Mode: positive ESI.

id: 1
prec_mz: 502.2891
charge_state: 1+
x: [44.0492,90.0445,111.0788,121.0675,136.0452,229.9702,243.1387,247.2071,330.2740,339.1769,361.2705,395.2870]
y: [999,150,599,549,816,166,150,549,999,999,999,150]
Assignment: Fragments are those of a lysophosphatidylethanolamine. Mass fits LPE 20:4, C25H44NO7P, as [M+H]+. Observed at 13.8 min. Collision energy 20.
Fragment ions: m/z 44.0492 C2H6N+ | m/z 111.0788 C7H11O+ | m/z 361.2705 C23H37O3+

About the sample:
Source: Homo sapiens
Acquired on: Bruker TIMS tof MS
Preparation in this study: Urine centrifuged, passed through 10 kDa FASP membrane (filtrate and residue collected) or left untreated, water-diluted; reversed-phase C18 LC, Bruker timsTOF/QTOF, positive mode, auto-MS/MS.
Material: urine
Extract: FASP residue (concentrate)
Sample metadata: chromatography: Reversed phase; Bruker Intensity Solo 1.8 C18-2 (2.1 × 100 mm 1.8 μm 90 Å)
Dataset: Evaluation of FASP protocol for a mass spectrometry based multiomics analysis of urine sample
